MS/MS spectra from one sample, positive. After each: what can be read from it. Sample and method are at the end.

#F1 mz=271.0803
69.0336 : 706 C4H5O+, 73.0284 : 180, 81.0334 : 301 C5H5O+, 85.0284 : 391 C4H5O2+, 97.0284 : 143 C5H5O2+, 99.0440 : 450 C5H7O2+, 109.0285 : 227 C6H5O2+, 127.0390 : 999 C6H7O3+, 145.0496 : 539 C6H9O4+, 271.0814 : 549 C12H15O7+ precursor
Annotation: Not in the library, but it fragments like 4,6-O-Benzylidene-D-glucopyranose (OC1OC2COC(c3ccccc3)OC2C(O)C1O) offset by +1.9793 = +O -CH2. So [M+H]+ of C12H14O7. The formula is firmer than the structure. It comes off at 2.1 min.

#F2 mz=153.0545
79.0542 : 241 C6H7+ (C2H2O3 lost), 83.0491 : 101 C5H7O+ (C3H2O2 lost), 85.0283 : 96 C4H5O2+ (C4H4O lost), 95.0491 : 59 C6H7O+ (C2H2O2 lost), 97.0647 : 160 C6H9O+ (C2O2 lost), 107.0490 : 320 C7H7O+ (CH2O2 lost), 111.0440 : 215 C6H7O2+ (C2H2O lost), 125.0597 : 296 C7H9O2+ (CO lost), 135.0441 : 249 C8H7O2+ (H2O lost), 153.0545 : 999 C8H9O3+ precursor
Annotation: The ion is C8H9O3+. It comes off at 2.2 min.

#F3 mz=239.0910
83.0491 : 560 C5H7O+, 95.0493 : 115 C6H7O+, 111.0441 : 539 C6H7O2+, 137.0598 : 113 C8H9O2+, 151.0746 : 100 C9H11O2+ (C3H4O3 lost), 165.0540 : 147 C9H9O3+ (C3H6O2 lost), 175.0752 : 104 C11H11O2+ (CH2O2 + H2O lost), 193.0857 : 201 C11H13O3+ (CH2O2 lost), 221.0811 : 266 C12H13O4+ (H2O lost), 239.0924 : 999 C12H15O5+ precursor
Annotation: Ion C12H15O5+, likely [M+H]+ of C12H14O5; structure open. It comes off at 2.2 min.
Possible structures for C12H14O5 [M+H]+ (probability): OCc1ccc(COCc2ccc(CO)o2)o1 0.12; CC1(OC2(C)CC=C(C=O)O2)CC=C(C=O)O1 0.05; CC1OC(OC2C=CC(=O)C(C)O2)C=CC1=O 0.05; C1CC(OC2CCCC34OC23O4)C23OC2(C1)O3 0.04; something else 0.74

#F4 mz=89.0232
53.0025 : 37 C3HO+ (2 H2O lost), 60.9579 : 87, 61.0286 : 680 C2H5O2+ (CO lost), 70.9419 : 47, 70.9580 : 35, 71.0128 : 605 C3H3O2+ (H2O lost), 71.0492 : 371, 72.0445 : 130, 72.0808 : 35, 89.0232 : 999 C3H5O3+ precursor
Annotation: Ion C3H5O3+, likely [M+H]+ of C3H4O3; structure open. It comes off at 2.2 min.
Possible structures for C3H4O3 [M+H]+ (probability): Pyruvic acid, CC(=O)C(=O)O 0.49; 3-Oxopropanoic acid, O=CCC(=O)O 0.07; something else 0.44

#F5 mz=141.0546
67.0544 : 415 C5H7+ (C2H2O3 lost), 81.0335 : 168 C5H5O+ (C2H4O2 lost), 83.0491 : 154 C5H7O+ (C2H2O2 lost), 95.0491 : 644 C6H7O+ (CH2O2 lost), 95.0603 : 449, 97.0284 : 174 C5H5O2+ (C2H4O lost), 99.0440 : 157 C5H7O2+ (C2H2O lost), 113.0597 : 177 C6H9O2+ (CO lost), 123.0440 : 780 C7H7O2+ (H2O lost), 141.0546 : 999 C7H9O3+ precursor
Annotation: The ion is C7H9O3+. It comes off at 2.3 min.

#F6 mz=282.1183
123.0442 : 170 C7H7O2+, 150.0775 : 131, 168.0654 : 115 C8H10NO3+, 186.0761 : 886 C8H12NO4+ (C2H8O4 lost), 204.0867 : 788 C8H14NO5+ (C2H6O3 lost), 222.0973 : 288 C8H16NO6+ (C2H4O2 lost), 228.0862 : 150 C10H14NO5+ (3 H2O lost), 246.0975 : 300 C10H16NO6+ (2 H2O lost), 264.1078 : 999 C10H18NO7+ (H2O lost), 282.1179 : 347 C10H20NO8+ precursor
Annotation: Ion C10H20NO8+, likely [M+H]+ of C10H19NO8; structure open. It comes off at 2.3 min.
Possible structures for C10H19NO8 [M+H]+ (probability): 4-acetamido-3,5,6,7,8-pentahydroxyoctanoic acid, CC(=O)NC(C(O)CC(=O)O)C(O)C(O)C(O)CO 0.18; something else 0.82

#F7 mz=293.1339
95.0492 : 999 C6H7O+, 111.0441 : 105 C6H7O2+, 130.0495 : 190 C5H8NO3+, 157.0612 : 114 C6H9N2O3+, 193.0972 : 191 C10H13N2O2+, 222.0756 : 408 C11H12NO4+ (H9NO3 lost), 239.1028 : 299 C11H15N2O4+ (3 H2O lost), 240.0866 : 100 C11H14NO5+ (2 H2O + NH3 lost), 257.1134 : 632 C11H17N2O5+ (2 H2O lost), 275.1223 : 156
Annotation: Ion C11H21N2O7+, likely [M+H]+ of C11H20N2O7; structure open. It comes off at 2.4 min.

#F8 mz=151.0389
55.0182 : 172 C3H3O+ (C5H4O2 lost), 67.0544 : 484 C5H7+ (C3O3 lost), 81.0335 : 429 C5H5O+ (C3H2O2 lost), 95.0491 : 466 C6H7O+ (C2O2 lost), 97.0284 : 160 C5H5O2+ (C3H2O lost), 105.0699 : 178, 109.0647 : 118, 123.0440 : 251 C7H7O2+ (CO lost), 123.0804 : 120, 151.0391 : 999 C8H7O3+ precursor
Annotation: The ion is C8H7O3+. It comes off at 2.5 min.

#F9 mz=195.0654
83.0491 : 266 C5H7O+, 107.0490 : 144 C7H7O+ (C3H4O3 lost), 121.0648 : 226 C8H9O+ (C2H2O3 lost), 137.0598 : 144 C8H9O2+ (C2H2O2 lost), 138.0662 : 190, 149.0596 : 550 C9H9O2+ (CH2O2 lost), 153.0545 : 205 C8H9O3+ (C2H2O lost), 167.0699 : 227 C9H11O3+ (CO lost), 177.0545 : 470 C10H9O3+ (H2O lost), 195.0651 : 999 C10H11O4+ precursor
Annotation: Ion C10H11O4+, likely [M+H]+ of C10H10O4; structure open. It comes off at 2.5 min.
Possible structures for C10H10O4 [M+H]+ (probability): 2-(2,5-dioxocyclopentyl)cyclopentane-1,3-dione, O=C1CCC(=O)C1C1C(=O)CCC1=O 0.08; 2,5,9-trioxapentacyclo[6.5.0.01,3.04,6.08,10]tridecan-7-one, O=C1C2OC2C2OC23CCCC2OC123 0.07; 1,2-bis(2,3-dihydrofuran-2-yl)ethane-1,2-dione, O=C(C(=O)C1CC=CO1)C1CC=CO1 0.04; something else 0.81

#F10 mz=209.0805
85.0284 : 191 C4H5O2+, 117.0699 : 91 C9H9+ (C2H4O4 lost), 121.0650 : 111 C8H9O+ (C3H4O3 lost), 135.0807 : 127 C9H11O+ (C2H2O3 lost), 145.0650 : 135 C10H9O+ (CH2O2 + H2O lost), 149.0597 : 229 C9H9O2+ (C2H4O2 lost), 151.0751 : 96 C9H11O2+ (C2H2O2 lost), 163.0754 : 346 C10H11O2+ (CH2O2 lost), 191.0699 : 521 C11H11O3+ (H2O lost), 209.0804 : 999 C11H13O4+ precursor
Annotation: The ion is C11H13O4+. It comes off at 2.5 min.

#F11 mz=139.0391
55.0545 : 256 C4H7+ (C3O3 lost), 65.0388 : 207 C5H5+ (C2H2O3 lost), 67.0543 : 114 C5H7+ (C2O3 lost), 69.0336 : 283 C4H5O+ (C3H2O2 lost), 83.0491 : 526 C5H7O+ (C2O2 lost), 93.0698 : 183, 111.0440 : 430 C6H7O2+ (CO lost), 111.0802 : 138, 121.0284 : 734 C7H5O2+ (H2O lost), 139.0391 : 999 C7H7O3+ precursor
Annotation: The ion is C7H7O3+. It comes off at 2.5 min.

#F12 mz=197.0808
85.0284 : 69 C4H5O2+, 109.0648 : 85 C7H9O+ (C3H4O3 lost), 123.0803 : 99 C8H11O+ (C2H2O3 lost), 133.0648 : 105 C9H9O+ (CH2O2 + H2O lost), 137.0596 : 114 C8H9O2+ (C2H4O2 lost), 151.0753 : 384 C9H11O2+ (CH2O2 lost), 161.0595 : 82 C10H9O2+ (2 H2O lost), 169.0862 : 109 C9H13O3+ (CO lost), 179.0701 : 454 C10H11O3+ (H2O lost), 197.0807 : 999 C10H13O4+ precursor
Annotation: Ion C10H13O4+, likely [M+H]+ of C10H12O4; structure open. It comes off at 2.6 min.

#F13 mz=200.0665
112.0502 : 41 C4H6N3O+ (C3H4O3 lost), 114.0662 : 349 C4H8N3O+ (C3H2O3 lost), 140.0454 : 999 C5H6N3O2+ (C2H4O2 lost), 154.0609 : 49 C6H8N3O2+ (CH2O2 lost), 154.0861 : 57, 182.0560 : 353 C7H8N3O3+ (H2O lost), 200.0663 : 795 C7H10N3O4+ precursor
Annotation: Ion C7H10N3O4+, likely [M+H]+ of C7H9N3O4; structure open. It comes off at 2.6 min.
Possible structures for C7H9N3O4 [M+H]+ (probability): 3-[2-(1,2,4-oxadiazol-3-yl)ethylamino]-3-oxopropanoic acid, O=C(O)CC(=O)NCCc1ncon1 0.19; something else 0.81

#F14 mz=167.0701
93.0698 : 167 C7H9+ (C2H2O3 lost), 97.0646 : 87 C6H9O+ (C3H2O2 lost), 121.0647 : 324 C8H9O+ (CH2O2 lost), 123.0440 : 97 C7H7O2+ (C2H4O lost), 124.0506 : 101, 125.0598 : 125 C7H9O2+ (C2H2O lost), 139.0756 : 178 C8H11O2+ (CO lost), 149.0452 : 137, 149.0596 : 298 C9H9O2+ (H2O lost), 167.0702 : 999 C9H11O3+ precursor
Annotation: The ion is C9H11O3+. Co-elutes with F9, which gives this ion as a fragment: possibly formed in the source. It comes off at 2.6 min.

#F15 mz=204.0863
60.0446 : 73 C2H6NO+, 84.0444 : 247 C4H6NO+, 98.0601 : 68 C5H8NO+, 126.0549 : 838 C6H8NO2+ (C2H6O3 lost), 138.0550 : 999 C7H8NO2+ (CH6O3 lost), 144.0655 : 280 C6H10NO3+ (C2H4O2 lost), 162.0760 : 46 C6H12NO4+ (C2H2O lost), 168.0654 : 195 C8H10NO3+ (2 H2O lost), 186.0760 : 133 C8H12NO4+ (H2O lost), 204.0858 : 196 C8H14NO5+ precursor
Annotation: [M+H-H2O]+ of N-acetylglucosamine (C8H15NO6); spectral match. CC(=O)NC1C(O)OC(CO)C(O)C1O No standard was run, so an isomer is possible. It comes off at 2.6 min.

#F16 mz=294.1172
92.0777 : 68, 95.0491 : 203 C6H7O+, 111.0441 : 193 C6H7O2+, 145.0735 : 115, 194.0809 : 307 C10H12NO3+, 222.0753 : 107 C11H12NO4+ (H8O4 lost), 230.1025 : 163 C10H16NO5+ (CH2O2 + H2O lost), 240.0863 : 482 C11H14NO5+ (3 H2O lost), 258.0970 : 781 C11H16NO6+ (2 H2O lost), 276.1076 : 999 C11H18NO7+ (H2O lost)
Annotation: Ion C11H20NO8+, likely [M+H]+ of C11H19NO8; structure open. It comes off at 2.6 min.

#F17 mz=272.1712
60.0558 : 42, 70.0652 : 162 C4H8N+, 112.0870 : 28 C5H10N3+, 116.0708 : 59 C5H10NO2+, 157.1084 : 53 C6H13N4O+, 175.1190 : 159 C6H15N4O2+ (C5H7NO lost), 213.1232 : 109 C10H17N2O3+ (CH5N3 lost), 254.1614 : 41 C11H20N5O2+ (H2O lost), 255.1449 : 89 C11H19N4O3+ (NH3 lost), 272.1714 : 999 C11H22N5O3+ precursor
Annotation: C11H21N5O3, [M+H]+: Prolylarginine or an isomer (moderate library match). N=C(N)NCCCC(NC(=O)C1CCCN1)C(=O)O. It comes off at 2.6 min.

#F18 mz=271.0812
69.0336 : 497 C4H5O+, 81.0335 : 305 C5H5O+, 85.0284 : 327 C4H5O2+, 97.0284 : 386 C5H5O2+, 99.0440 : 347 C5H7O2+, 109.0284 : 278 C6H5O2+, 111.0441 : 389 C6H7O2+, 125.0233 : 265 C6H5O3+, 127.0390 : 999 C6H7O3+, 271.0814 : 494 C12H15O7+ precursor
Annotation: The ion is C12H15O7+. It comes off at 2.6 min.

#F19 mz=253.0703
69.0336 : 461 C4H5O+, 81.0335 : 904 C5H5O+, 97.0284 : 250 C5H5O2+, 109.0284 : 999 C6H5O2+, 123.0439 : 209 C7H7O2+, 127.0389 : 366 C6H7O3+, 129.0182 : 406 C5H5O4+, 135.0440 : 201 C8H7O2+, 235.0600 : 288 C12H11O5+ (H2O lost), 253.0704 : 993 C12H13O6+ precursor
Annotation: The ion is C12H13O6+. It comes off at 2.7 min.

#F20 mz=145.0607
69.0336 : 681 C4H5O+ (CH4N2O2 lost), 71.0492 : 212 C4H7O+ (CH2N2O2 lost), 81.0335 : 183, 84.0444 : 238 C4H6NO+ (CH3NO2 lost), 85.0284 : 967 C4H5O2+ (CH4N2O lost), 97.0285 : 210, 99.0440 : 625, 102.0550 : 337 C4H8NO2+ (HNCO lost), 127.0390 : 447, 145.0608 : 999 C5H9N2O3+ precursor
Annotation: Ion C5H9N2O3+, likely [M+H]+ of C5H8N2O3; structure open. It comes off at 2.7 min.

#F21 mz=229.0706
69.0336 : 297 C4H5O+, 81.0335 : 402 C5H5O+, 85.0284 : 999 C4H5O2+, 97.0284 : 259 C5H5O2+, 97.0760 : 119, 99.0440 : 143 C5H7O2+, 127.0390 : 247 C6H7O3+, 169.0609 : 96, 181.0612 : 92, 211.0733 : 137
Annotation: The ion is C10H13O6+. It comes off at 2.7 min.

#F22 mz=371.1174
69.0336 : 174 C4H5O+, 81.0335 : 152 C5H5O+, 85.0284 : 514 C4H5O2+, 97.0284 : 191 C5H5O2+, 109.0284 : 245 C6H5O2+, 127.0390 : 737 C6H7O3+, 145.0495 : 313 C6H9O4+, 155.0338 : 218 C7H7O4+, 173.0444 : 999 C7H9O5+, 191.0550 : 279 C7H11O6+
Annotation: Ion C13H23O12+, likely [M+H]+ of C13H22O12; structure open. It comes off at 2.7 min.

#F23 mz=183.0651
81.0699 : 322 C6H9+, 95.0489 : 403 C6H7O+ (C3H4O3 lost), 107.0491 : 334 C7H7O+ (C2H4O3 lost), 109.0648 : 433 C7H9O+ (C2H2O3 lost), 111.0440 : 281 C6H7O2+ (C3H4O2 lost), 119.0492 : 371 C8H7O+ (CH2O2 + H2O lost), 123.0441 : 349 C7H7O2+ (C2H4O2 lost), 137.0598 : 784 C8H9O2+ (CH2O2 lost), 165.0545 : 785 C9H9O3+ (H2O lost), 183.0650 : 999 C9H11O4+ precursor
Annotation: The ion is C9H11O4+. It comes off at 2.7 min.

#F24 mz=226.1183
83.0603 : 264 C4H7N2+, 112.0505 : 31 C4H6N3O+, 116.0706 : 43 C5H10NO2+, 129.0658 : 107 C5H9N2O2+ (C5H7NO lost), 180.1129 : 24 C9H14N3O+ (CH2O2 lost), 226.1185 : 999 C10H16N3O3+ precursor
Annotation: Ion C10H16N3O3+, likely [M+H]+ of C10H15N3O3; structure open. Likely class: Carboxylic acids and derivatives. It comes off at 2.7 min.
Possible structures for C10H15N3O3 [M+H]+ (probability): NC1=NC(C(=O)N2CCCC2C(=O)O)CC1 (in silico) 0.17; something else 0.83

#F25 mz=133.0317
57.0338 : 45 C3H5O+ (C2H4OS lost), 58.9952 : 60 C2H3S+ (C3H6O2 lost), 61.0109 : 583 C2H5S+ (C3H4O2 lost), 75.0263 : 44 C3H7S+ (C2H2O2 lost), 85.0107 : 60 C4H5S+ (CH4O2 lost), 85.0284 : 134 C4H5O2+ (CH4S lost), 87.0263 : 999 C4H7S+ (CH2O2 lost), 105.0005 : 57 C3H5O2S+ (C2H4 lost), 105.0369 : 56 C4H9OS+ (CO lost), 133.0317 : 528 C5H9O2S+ precursor
Annotation: Ion C5H9O2S+, likely [M+H]+ of C5H8O2S; structure open. It comes off at 2.7 min.
Possible structures for C5H8O2S [M+H]+ (probability): 3-methylsulfanyloxolan-2-one, CSC1CCOC1=O 0.42; something else 0.58

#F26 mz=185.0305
71.0241 : 205 C2H3N2O+, 114.0298 : 156 C3H4N3O2+ (C2HNO2 lost), 123.0441 : 42, 125.0597 : 55, 126.0915 : 56, 139.0751 : 49, 141.0407 : 46 C4H5N4O2+ (CO2 lost), 142.0248 : 999 C4H4N3O3+ (HNCO lost), 167.0703 : 108, 185.0299 : 84 C5H5N4O4+ precursor
Annotation: Ion C5H5N4O4+, likely [M+H]+ of C5H4N4O4; structure open. Likely class: Imidazopyrimidines. It comes off at 2.7 min.
Possible structures for C5H4N4O4 [M+H]+ (probability): 5-Hydroxyisourate, O=C1N=C(O)C2(O)NC(O)=NC2=N1 0.36; 1,3,6,8-Tetraazaspiro[4.4]nonane-2,4,7,9-tetrone, O=C1NC(=O)C2(N1)NC(=O)NC2=O 0.22; 4-hydroxy-3,9-dihydropurine-2,6,8-trione, O=C1N=C2C(=O)NC(=O)NC2(O)N1 0.10; O=C1NC(=O)C23NC(=O)NC2(N1)O3 0.07; 8,8-dihydroxy-3H-purine-2,6-dione, O=c1[nH]c(=O)c2c([nH]1)=NC(O)(O)N=2 0.07; something else 0.18

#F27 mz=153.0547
79.0542 : 256 C6H7+ (C2H2O3 lost), 83.0490 : 94 C5H7O+ (C3H2O2 lost), 85.0284 : 63 C4H5O2+ (C4H4O lost), 97.0649 : 163 C6H9O+ (C2O2 lost), 107.0490 : 375 C7H7O+ (CH2O2 lost), 111.0439 : 194 C6H7O2+ (C2H2O lost), 111.0634 : 69, 125.0598 : 332 C7H9O2+ (CO lost), 135.0442 : 216 C8H7O2+ (H2O lost), 153.0545 : 999 C8H9O3+ precursor
Annotation: The ion is C8H9O3+. It comes off at 2.7 min.

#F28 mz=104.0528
56.0498 : 457 C3H6N+ (CH4S lost), 57.0338 : 78, 58.0372 : 208, 58.0654 : 378 C3H8N+ (CH2S lost), 60.0810 : 732 C3H10N+ (CS lost), 61.0109 : 999 C2H5S+ (C2H5N lost), 62.9292 : 60, 86.0317 : 606, 97.0077 : 65
Annotation: Ion C4H10NS+, likely [M+H]+ of C4H9NS; structure open. It comes off at 2.7 min.
Possible structures for C4H9NS [M+H]+ (probability): CSCCC=N (in silico) 0.15; 1-(methylsulfanylmethyl)aziridine, CSCN1CC1 0.08; N-(methylsulfanylmethyl)ethenamine, C=CNCSC 0.07; something else 0.70

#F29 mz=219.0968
84.0444 : 412 C4H6NO+, 90.0547 : 168 C3H8NO2+, 102.0550 : 55 C4H8NO2+, 127.0389 : 59 C6H7O3+ (C2H8N2O2 lost), 130.0499 : 999 C5H8NO3+ (C3H7NO2 lost), 147.0766 : 50 C5H11N2O3+ (C3H4O2 lost), 173.0930 : 59 C7H13N2O3+ (CH2O2 lost), 184.0604 : 398 C8H10NO4+ (H2O + NH3 lost), 202.0711 : 73 C8H12NO5+ (NH3 lost), 219.0991 : 142 C8H15N2O5+ precursor
Annotation: Ion C8H15N2O5+, likely [M+H]+ of C8H14N2O5; structure open. Likely class: Carboxylic acids and derivatives. It comes off at 2.8 min.
Possible structures for C8H14N2O5 [M+H]+ (probability): N-lactoylglutamine, CC(O)C(=O)NC(CCC(N)=O)C(=O)O 0.49; something else 0.51

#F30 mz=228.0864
84.0445 : 48 C4H6NO+, 96.0444 : 999 C5H6NO+, 116.0706 : 102 C5H10NO2+, 117.0740 : 111
Annotation: The ion is C10H14NO5+. It comes off at 2.8 min.
Possible structures for C10H13NO5 [M+H]+ (probability): O=c1ccn(C2OC(CO)C(O)C2O)cc1 0.30; O=c1ccccn1C1OC(CO)C(O)C1O 0.20; something else 0.50

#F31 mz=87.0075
59.0494 : 77, 68.9972 : 999 C3HO2+ (H2O lost), 69.0336 : 280, 69.0700 : 164, 87.0078 : 197 C3H3O3+ precursor
Annotation: The ion is C3H3O3+. It comes off at 2.8 min.

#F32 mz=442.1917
91.0389 : 42 C3H7O3+, 118.0862 : 97 C5H12NO2+, 196.0969 : 98 C10H14NO3+, 216.1226 : 89 C10H18NO4+, 234.1331 : 51 C10H20NO5+, 244.1174 : 204 C11H18NO5+, 262.1284 : 999 C11H20NO6+, 424.1813 : 191 C17H30NO11+ (H2O lost)
Annotation: The ion is C17H32NO12+. It comes off at 2.9 min.

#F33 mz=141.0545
67.0544 : 445 C5H7+ (C2H2O3 lost), 68.9973 : 196 C3HO2+ (C4H8O lost), 71.0012 : 153, 95.0491 : 536 C6H7O+ (CH2O2 lost), 97.0285 : 160 C5H5O2+ (C2H4O lost), 99.0441 : 164 C5H7O2+ (C2H2O lost), 111.0076 : 140 C5H3O3+ (C2H6 lost), 113.0595 : 195 C6H9O2+ (CO lost), 123.0440 : 779 C7H7O2+ (H2O lost), 141.0546 : 999 C7H9O3+ precursor
Annotation: The ion is C7H9O3+. It comes off at 2.9 min.

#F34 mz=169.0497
95.0491 : 258 C6H7O+ (C2H2O3 lost), 95.0856 : 242, 123.0438 : 590 C7H7O2+ (CH2O2 lost), 123.0805 : 256, 126.0297 : 278, 139.0585 : 348, 141.0408 : 470, 151.0389 : 600 C8H7O3+ (H2O lost), 151.0753 : 343, 169.0496 : 999 C8H9O4+ precursor
Annotation: The ion is C8H9O4+. It comes off at 3.0 min.
Possible structures for C8H8O4 [M+H]+ (probability): Norcantharidin, O=C1OC(=O)C2C3CCC(O3)C12 0.10; 2-hydroxy-5-methoxy-3-methylcyclohexa-2,5-diene-1,4-dione, COC1=CC(=O)C(O)=C(C)C1=O 0.07; 2-hydroxy-3-methoxy-5-methylcyclohexa-2,5-diene-1,4-dione, COC1=C(O)C(=O)C=C(C)C1=O 0.04; something else 0.79

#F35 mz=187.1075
70.0652 : 56 C4H8N+, 84.0444 : 78 C4H6NO+, 88.0215 : 245, 116.0705 : 999 C5H10NO2+ (C3H5NO lost), 127.0583 : 40, 144.9604 : 56, 187.1078 : 167 C8H15N2O3+ precursor
Annotation: Ion C8H15N2O3+, likely [M+H]+ of C8H14N2O3; structure open. It comes off at 3.0 min.
Possible structures for C8H14N2O3 [M+H]+ (probability): Alanyl-proline, CC(N)C(=O)N1CCCC1C(=O)O 0.44; 1-[2-(methylamino)acetyl]pyrrolidine-2-carboxylic acid, CNCC(=O)N1CCCC1C(=O)O 0.09; something else 0.47

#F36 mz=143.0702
55.0181 : 385 C3H3O+ (C4H8O2 lost), 69.0336 : 999 C4H5O+ (C3H6O2 lost), 72.9372 : 172, 97.0284 : 820 C5H5O2+ (C2H6O lost), 97.0647 : 263 C6H9O+ (CH2O2 lost), 114.9658 : 141, 125.0234 : 747, 125.0599 : 329 C7H9O2+ (H2O lost), 132.9762 : 138, 143.0704 : 323 C7H11O3+ precursor
Annotation: The ion is C7H11O3+. It comes off at 3.1 min.

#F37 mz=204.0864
60.0446 : 803 C2H6NO+, 84.0443 : 439 C4H6NO+, 85.0284 : 175 C4H5O2+, 96.0444 : 499 C5H6NO+, 97.0285 : 184 C5H5O2+, 114.0550 : 999 C5H8NO2+ (C3H6O3 lost), 126.0551 : 443 C6H8NO2+ (C2H6O3 lost), 144.0656 : 135 C6H10NO3+ (C2H4O2 lost), 145.0493 : 130 C6H9O4+ (C2H5NO lost), 204.0867 : 933 C8H14NO5+ precursor
Annotation: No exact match. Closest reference: Glucosamine, NC1C(O)OC(CO)C(O)C1O ([M+H-H2O]+ 162.0761), shifted by +42.0106 (+C2H2O). Ion formula C8H14NO5+. The scaffold is a hypothesis. It comes off at 3.3 min.

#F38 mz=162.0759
60.0811 : 999 C3H10N+, 74.0601 : 415 C3H8NO+ (C3H4O3 lost), 103.0390 : 762 C4H7O3+ (C2H5NO lost), 116.0528 : 583, 116.0705 : 495 C5H10NO2+ (CH2O2 lost), 116.9720 : 375, 117.9798 : 439, 120.0656 : 640 C4H10NO3+ (C2H2O lost), 144.0661 : 421 C6H10NO3+ (H2O lost), 162.0764 : 685 C6H12NO4+ precursor
Annotation: Ion C6H12NO4+, likely [M+H]+ of C6H11NO4; structure open. It comes off at 3.4 min.
Possible structures for C6H11NO4 [M+H]+ (probability): N-acetyl-threonine, CC(=O)NC(C(=O)O)C(C)O 0.36; something else 0.64

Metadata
Source: Homo sapiens
Material: breast milk
Method: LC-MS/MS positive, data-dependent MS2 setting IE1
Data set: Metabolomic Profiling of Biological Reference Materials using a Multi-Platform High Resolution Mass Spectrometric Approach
